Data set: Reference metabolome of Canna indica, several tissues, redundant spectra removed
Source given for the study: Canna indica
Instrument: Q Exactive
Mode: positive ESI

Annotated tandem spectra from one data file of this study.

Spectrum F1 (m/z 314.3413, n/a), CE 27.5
MAJOR (> 30 %): m/z 314.3417 [C20H44NO+ precursor]
MINOR (≤ 10 %): m/z 57.0708 [C4H9+],58.0660 [C3H8N+],62.0609 [C2H8NO+],69.0706 [C5H9+],69.9230,71.0862 [C5H11+],72.0815 [C4H10N+],85.1019 [C6H13+],87.0446,156.1746 [C10H22N+],174.1856 [C10H24NO+],184.2060 [C12H26N+],202.2165 [C12H28NO+],296.3309
Call: Likely formula C20H43NO ([M+H]+, ion C20H44NO+). Class: Organonitrogen compounds. (p = 0.96).
Ranked candidates for C20H43NO [M+H]+: 2-[decyl(octyl)amino]ethanol, CCCCCCCCCCN(CCO)CCCCCCCC: 0.44; something else: 0.56

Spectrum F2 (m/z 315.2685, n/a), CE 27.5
MAJOR (> 30 %): m/z 81.0706 [C6H9+],93.0705 [C7H9+],95.0861 [C7H11+],105.0704 [C8H9+],119.0860 [C9H11+],145.1013 [C11H13+],159.1170 [C12H15+],297.2580 [C22H33+ (H2O lost)],315.2679 [C22H35O+ precursor]
MODERATE (10–30 %): m/z 55.0551 [C4H7+],67.0551 [C5H7+],69.0708 [C5H9+],79.0549 [C6H7+],85.0654 [C5H9O+],91.0548 [C7H7+],107.0862 [C8H11+],109.1018 [C8H13+],121.1014 [C9H13+],131.0858 [C10H11+],133.1014 [C10H13+],135.1169 [C10H15+],147.1173 [C11H15+],149.1327 [C11H17+],161.1329 [C12H17+],173.1328 [C13H17+],187.1482 [C14H19+],213.1635,215.1800 [C16H23+]
Call: The ion is C22H35O+. (p = 1.00).
Ranked candidates: Ganaxolone, CC(=O)C1CCC2C3CCC4CC(C)(O)CCC4(C)C3CCC12C as [M+H-H2O]+: 0.22; CC(=O)C1CCC2C3CC=C4CC(C)CCC4(C)C3CCC12C as [M+H]+: 0.19; CC(=O)C1CCC2C1(C)CCC1C3(C)CCC(O)CC3CCC12C as [M+H-H2O]+: 0.07; CC=C1CCC2C3CCC4CC(C)(O)CCC4(C)C3CC(O)C12C as [M+H-H2O]+: 0.07; CC(CO)C1CCC2C3CC=C4CC(O)CCC4(C)C3CCC12C as [M+H-H2O]+: 0.07; something else: 0.38

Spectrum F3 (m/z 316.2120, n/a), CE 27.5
MAJOR (> 30 %): m/z 254.1752 [C14H24NO3+ (C2H6O2 lost)],298.2013
MODERATE (10–30 %): m/z 70.0659 [C4H8N+],316.2122 [C16H30NO5+ precursor]
MINOR (≤ 10 %): m/z 83.0736,236.1646 [C14H22NO2+ (C2H8O3 lost)],256.1907 [C14H26NO3+ (C2H4O2 lost)]
Call: The ion is C16H30NO5+. (p = 0.99)

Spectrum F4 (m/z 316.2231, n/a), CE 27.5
MAJOR (> 30 %): m/z 72.0816 [C4H10N+],86.0971 [C5H12N+]
MODERATE (10–30 %): m/z 116.0710 [C5H10NO2+],171.1494 [C9H19N2O+],199.1807 [C11H23N2O+],227.1756 [C12H23N2O2+ (C3H7NO2 lost)]
MINOR (≤ 10 %): m/z 69.0707 [C5H9+],70.0660 [C4H8N+],138.0915 [C8H12NO+],154.0863 [C8H12NO2+],172.0970 [C8H14NO3+],173.1287 [C8H17N2O2+],199.1443 [C10H19N2O2+],203.1392 [C9H19N2O3+]
Call: Likely formula C15H29N3O4 ([M+H]+, ion C15H30N3O4+). (p = 0.97)

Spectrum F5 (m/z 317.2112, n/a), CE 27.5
MAJOR (> 30 %): m/z 145.1011 [C11H13+],235.1331 [C14H19O3+ (C6H10 lost)],271.1691,299.2007 [C20H27O2+ (H2O lost)],317.2113 [C20H29O3+ precursor]
MODERATE (10–30 %): m/z 55.0551 [C4H7+],67.0551 [C5H7+],81.0706 [C6H9+],83.0862 [C6H11+],91.0548 [C7H7+],93.0704 [C7H9+],95.0861 [C7H11+],105.0704 [C8H9+],107.0859 [C8H11+],109.1016 [C8H13+],117.0702 [C9H9+],119.0858 [C9H11+],129.0702 [C10H9+],131.0858 [C10H11+],143.0857 [C11H11+],171.1170 [C13H15+],175.0757 [C11H11O2+],187.0759 [C12H11O2+],189.0912 [C12H13O2+],217.1224 [C14H17O2+],253.1949,271.2054,281.1899
Call: The ion is C20H29O3+. (p = 1.00)

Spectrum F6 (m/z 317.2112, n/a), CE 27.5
MAJOR (> 30 %): m/z 81.0706 [C6H9+],105.0703 [C8H9+],123.1171 [C9H15+],271.2057 [C19H27O+ (CH2O2 lost)],299.2006,317.2117 [C20H29O3+ precursor]
MODERATE (10–30 %): m/z 67.0551 [C5H7+],69.0706 [C5H9+],73.0292 [C3H5O2+],79.0549 [C6H7+],91.0548 [C7H7+],93.0705 [C7H9+],95.0861 [C7H11+],109.1016 [C8H13+],119.0859 [C9H11+],121.1016 [C9H13+],131.0856 [C10H11+],133.0653 [C9H9O+],133.1013 [C10H13+],179.0705 [C10H11O3+],253.1953 [C19H25+ (CH2O2 + H2O lost)]
MINOR (≤ 10 %): m/z 55.0551 [C4H7+],69.9279,107.0859 [C8H11+],145.1012 [C11H13+],159.1172 [C12H15+],165.0912 [C10H13O2+],229.1228 [C15H17O2+ (C5H12O lost)]
Call: The ion is C20H29O3+. (p = 1.00)

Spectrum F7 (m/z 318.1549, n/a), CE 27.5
MAJOR (> 30 %): m/z 85.0291 [C4H5O2+],109.1016 [C8H13+],152.1071 [C9H14NO+],170.1177 [C9H16NO2+],188.1282 [C9H18NO3+],254.1388 [C13H20NO4+ (CH2O2 + H2O lost)]
MODERATE (10–30 %): m/z 67.0551 [C5H7+],84.0450 [C4H6NO+],107.0860 [C8H11+],153.0911 [C9H13O2+],210.1489 [C12H20NO2+],236.1282 [C13H18NO3+ (CH6O4 lost)],272.1493 [C13H22NO5+ (CH2O2 lost)],300.1078,300.1438
MINOR (≤ 10 %): m/z 57.0344 [C3H5O+],79.0549 [C6H7+],81.0706 [C6H9+],93.0705 [C7H9+],97.0654 [C6H9O+],110.0604 [C6H8NO+],124.1123 [C8H14N+],125.0963 [C8H13O+],190.1224 [C12H16NO+],208.1334 [C12H18NO2+],211.1329 [C12H19O3+],228.1599 [C12H22NO3+ (C2H2O4 lost)],274.1652 [C13H24NO5+ (CO2 lost)]
Call: Likely formula C14H23NO7 ([M+H]+, ion C14H24NO7+). (p = 0.94)

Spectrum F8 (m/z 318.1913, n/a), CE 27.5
MAJOR (> 30 %): m/z 81.0342 [C5H5O+],90.0556 [C3H8NO2+],193.1226 [C12H17O2+],210.1490 [C12H20NO2+],211.1330 [C12H19O3+]
MODERATE (10–30 %): m/z 67.0551 [C5H7+],79.0551 [C6H7+],81.0706 [C6H9+],83.0499 [C5H7O+],83.0863 [C6H11+],91.0547 [C7H7+],95.0500 [C6H7O+],228.1596 [C12H22NO3+ (C3H6O3 lost)],256.1539,300.1803
MINOR (≤ 10 %): m/z 55.0550 [C4H7+],70.0658 [C4H8N+],93.0703 [C7H9+],95.0859 [C7H11+],105.0702 [C8H9+],119.0859 [C9H11+],133.1012 [C10H13+],147.1167 [C11H15+],157.1010 [C12H13+],175.1120 [C12H15O+],254.1756 [C14H24NO3+ (CH2O2 + H2O lost)],274.1662 [C13H24NO5+ (C2H4O lost)],282.1705 [C15H24NO4+ (2 H2O lost)]
Call: Likely formula C15H27NO6 ([M+H]+, ion C15H28NO6+). (p = 0.85)

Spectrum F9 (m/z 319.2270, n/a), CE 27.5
MAJOR (> 30 %): m/z 283.2058 [C20H27O+ (2 H2O lost)],301.2159,319.2267 [C20H31O3+ precursor]
MODERATE (10–30 %): m/z 55.0551 [C4H7+],67.0551 [C5H7+],79.0549 [C6H7+],81.0706 [C6H9+],91.0548 [C7H7+],93.0705 [C7H9+],95.0862 [C7H11+],105.0703 [C8H9+],107.0860 [C8H11+],109.1016 [C8H13+],119.0858 [C9H11+],121.1015 [C9H13+],125.0963 [C8H13O+],131.0857 [C10H11+],133.1013 [C10H13+],143.0858 [C11H11+],145.1013 [C11H13+],147.1170 [C11H15+],157.1013 [C12H13+],159.1170 [C12H15+],185.1324 [C14H17+],199.1484 [C15H19+],217.1586 [C15H21O+],243.1749 [C17H23O+ (C3H8O2 lost)],283.1080
Call: The ion is C20H31O3+. (p = 1.00)

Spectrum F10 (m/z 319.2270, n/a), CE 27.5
MAJOR (> 30 %): m/z 319.2268 [C20H31O3+ precursor]
MODERATE (10–30 %): m/z 95.0862 [C7H11+],259.2059 [C18H27O+ (C2H4O2 lost)],301.2164 [C20H29O2+ (H2O lost)]
MINOR (≤ 10 %): m/z 67.0550 [C5H7+],69.0708 [C5H9+],81.0706 [C6H9+],93.0705 [C7H9+],97.0654 [C6H9O+],105.0704 [C8H9+],107.0860 [C8H11+],109.1016 [C8H13+],119.0860 [C9H11+],121.1016 [C9H13+],123.1171 [C9H15+],133.1015 [C10H13+],145.1013 [C11H13+],147.1168 [C11H15+],157.1013 [C12H13+],159.1170 [C12H15+],169.1012 [C13H13+],171.1169 [C13H15+],185.1327 [C14H17+],189.1274 [C13H17O+],201.1638 [C15H21+],203.1434 [C14H19O+],241.1954 [C18H25+ (C2H6O3 lost)],283.2059 [C20H27O+ (2 H2O lost)]
Call: The ion is C20H31O3+. (p = 1.00)

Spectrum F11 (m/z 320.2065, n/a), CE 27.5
MAJOR (> 30 %): m/z 81.0342 [C5H5O+],193.1225 [C12H17O2+],211.1330 [C12H19O3+],285.1698 [C15H25O5+ (H2O + NH3 lost)]
MODERATE (10–30 %): m/z 55.0551 [C4H7+],67.0551 [C5H7+],79.0548 [C6H7+],81.0705 [C6H9+],83.0498 [C5H7O+],83.0862 [C6H11+],85.0288 [C4H5O2+],91.0548 [C7H7+],93.0705 [C7H9+],95.0498 [C6H7O+],95.0861 [C7H11+],105.0702 [C8H9+],111.0808 [C7H11O+],119.0858 [C9H11+],147.1169 [C11H15+],157.1017 [C12H13+],175.1120 [C12H15O+]
MINOR (≤ 10 %): m/z 57.0343 [C3H5O+],69.0706 [C5H9+],121.1013 [C9H13+],129.0697 [C10H9+],131.0855 [C10H11+],133.1012 [C10H13+],149.0962 [C10H13O+]
Call: Likely formula C15H26O6 ([M+NH4]+, ion C15H30NO6+). (p = 0.98)

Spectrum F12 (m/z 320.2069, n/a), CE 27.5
MAJOR (> 30 %): m/z 81.0342 [C5H5O+],193.1225 [C12H17O2+],211.1330 [C12H19O3+],285.1698 [C15H25O5+ (H2O + NH3 lost)]
MODERATE (10–30 %): m/z 67.0550 [C5H7+],79.0551 [C6H7+],81.0706 [C6H9+],83.0862 [C6H11+],85.0292 [C4H5O2+],91.0548 [C7H7+],95.0496 [C6H7O+],105.0704 [C8H9+],119.0858 [C9H11+],147.1167 [C11H15+],175.1119 [C12H15O+],267.1595 [C15H23O4+ (2 H2O + NH3 lost)]
MINOR (≤ 10 %): m/z 55.0552 [C4H7+],57.0343 [C3H5O+],83.0499 [C5H7O+],93.0705 [C7H9+],95.0861 [C7H11+],107.0859 [C8H11+],111.0806 [C7H11O+],121.1018 [C9H13+],129.0703 [C10H9+],131.0860 [C10H11+],133.1015 [C10H13+],157.1015 [C12H13+]
Call: Likely formula C15H26O6 ([M+NH4]+, ion C15H30NO6+). (p = 0.98)

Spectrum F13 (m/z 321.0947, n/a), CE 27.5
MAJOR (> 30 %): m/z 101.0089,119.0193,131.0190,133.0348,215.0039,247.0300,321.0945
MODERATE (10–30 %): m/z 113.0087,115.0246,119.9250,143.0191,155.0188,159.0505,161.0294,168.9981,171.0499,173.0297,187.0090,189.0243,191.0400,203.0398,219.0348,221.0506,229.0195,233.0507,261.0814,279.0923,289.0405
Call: Not annotated.

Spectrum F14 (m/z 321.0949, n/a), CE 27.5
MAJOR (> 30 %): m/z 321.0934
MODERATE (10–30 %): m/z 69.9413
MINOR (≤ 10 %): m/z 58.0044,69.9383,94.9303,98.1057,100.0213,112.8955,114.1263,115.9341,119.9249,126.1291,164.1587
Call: Unknown.

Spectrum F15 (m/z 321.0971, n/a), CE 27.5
MAJOR (> 30 %): m/z 91.0549 [C7H7+]
MODERATE (10–30 %): m/z 117.0703 [C9H9+]
MINOR (≤ 10 %): m/z 122.0604,129.0701 [C10H9+],136.0758,145.0651 [C10H9O+],171.0806 [C12H11O+],199.0754 [C13H11O2+]
Call: The ion is C16H17O7+. (p = 0.96)

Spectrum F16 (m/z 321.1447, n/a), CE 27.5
MAJOR (> 30 %): m/z 136.0759 [C8H10NO+],164.0708 [C9H10NO2+],182.0814 [C9H12NO3+]
MODERATE (10–30 %): m/z 122.0604 [C7H8NO+]
MINOR (≤ 10 %): m/z 67.0551 [C5H7+],94.0657 [C6H8N+]
Call: The ion is C16H21N2O5+. (p = 0.98)

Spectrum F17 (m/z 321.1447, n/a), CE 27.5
MAJOR (> 30 %): m/z 136.0759 [C8H10NO+],164.0708 [C9H10NO2+],182.0814 [C9H12NO3+]
MODERATE (10–30 %): m/z 67.0551 [C5H7+],122.0604 [C7H8NO+]
MINOR (≤ 10 %): m/z 94.0657 [C6H8N+]
Call: The ion is C16H21N2O5+. (p = 0.98)

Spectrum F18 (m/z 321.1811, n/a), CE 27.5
MAJOR (> 30 %): m/z 86.0971 [C5H12N+],120.0811 [C8H10N+],128.1073 [C7H14NO+],166.0865 [C9H12NO2+]
MODERATE (10–30 %): m/z 156.1023 [C8H14NO2+]
MINOR (≤ 10 %): m/z 67.0551,69.0707 [C5H9+],81.0707 [C6H9+],93.0705 [C7H9+],95.0498,95.0862 [C7H11+],105.0703 [C8H9+],107.0861 [C8H11+],119.0857 [C9H11+],121.1017 [C9H13+],147.1171 [C11H15+],303.2318
Call: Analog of Phe-C6:0 (CCCCCC(=O)NC(Cc1ccccc1)C(=O)O); mass difference +57.0215, +C2H3NO. Formula C17H24N2O4, [M+H]+. The link is tentative.

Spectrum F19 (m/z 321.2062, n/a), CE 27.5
MAJOR (> 30 %): m/z 55.0552 [C4H7+],79.0550 [C6H7+],91.0549 [C7H7+],97.1018 [C7H13+],107.0861 [C8H11+],119.0859 [C9H11+],125.0964 [C8H13O+],159.0807 [C11H11O+],289.1799 [C18H25O3+ (CH4O lost)]
MODERATE (10–30 %): m/z 57.0345 [C3H5O+],67.0551 [C5H7+],69.0707 [C5H9+],81.0707 [C6H9+],83.0498 [C5H7O+],83.0862 [C6H11+],93.0705 [C7H9+],95.0861 [C7H11+],105.0705 [C8H9+],109.1016 [C8H13+],117.0703 [C9H9+],131.0857 [C10H11+],135.0807 [C9H11O+],145.1013 [C11H13+],147.0808 [C10H11O+],203.1274,271.1698 [C18H23O2+ (CH6O2 lost)],303.2328,321.2058 [C19H29O4+ precursor]
Call: Likely formula C19H28O4 ([M+H]+, ion C19H29O4+). (p = 0.92)

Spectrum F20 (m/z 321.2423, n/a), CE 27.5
MAJOR (> 30 %): m/z 303.2321 [C20H31O2+ (H2O lost)],321.2426 [C20H33O3+ precursor]
MODERATE (10–30 %): m/z 81.0707 [C6H9+],93.0705 [C7H9+],95.0861 [C7H11+],107.0860 [C8H11+],109.1015 [C8H13+],123.1171 [C9H15+],203.1435 [C14H19O+],273.2214 [C19H29O+ (CH4O2 lost)],285.2215 [C20H29O+ (2 H2O lost)]
MINOR (≤ 10 %): m/z 67.0551 [C5H7+],69.0707 [C5H9+],79.0549 [C6H7+],105.0704 [C8H9+],119.0859 [C9H11+],121.1015 [C9H13+],133.1017 [C10H13+],145.1016 [C11H13+],157.1018 [C12H13+],159.1170 [C12H15+],161.1322 [C12H17+],171.1171 [C13H15+],175.1486 [C13H19+],177.1277 [C12H17O+],185.1328,227.1796 [C17H23+ (C3H10O3 lost)],267.2111 [C20H27+ (3 H2O lost)]
Call: The ion is C20H33O3+. Class: Prenol lipids. (p = 0.99)

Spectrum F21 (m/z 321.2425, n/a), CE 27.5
MAJOR (> 30 %): m/z 261.2214 [C18H29O+ (C2H4O2 lost)]
MODERATE (10–30 %): m/z 81.0706 [C6H9+],95.0861 [C7H11+],109.1016 [C8H13+],123.1171 [C9H15+],243.2110 [C18H27+ (C2H6O3 lost)]
MINOR (≤ 10 %): m/z 67.0551 [C5H7+],93.0706 [C7H9+],105.0704 [C8H9+],107.0860 [C8H11+],119.0859 [C9H11+],121.1016 [C9H13+],123.0808 [C8H11O+],133.1015 [C10H13+],137.0961 [C9H13O+],145.1013 [C11H13+],147.1168 [C11H15+],159.1169 [C12H15+],161.1326 [C12H17+],173.1327 [C13H17+],187.1483 [C14H19+],303.2319 [C20H31O2+ (H2O lost)],321.2403 [C20H33O3+ precursor]
Call: The ion is C20H33O3+. (p = 1.00)

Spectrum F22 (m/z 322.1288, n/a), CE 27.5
MAJOR (> 30 %): m/z 147.0443 [C9H7O2+]
MODERATE (10–30 %): m/z 91.0549 [C7H7+],119.0496 [C8H7O+]
MINOR (≤ 10 %): m/z 136.0758 [C8H10NO+],164.0708 [C9H10NO2+],165.0745,182.0815 [C9H12NO3+],183.0849
Call: Ion formula probably C16H20NO6+. (p = 0.88)
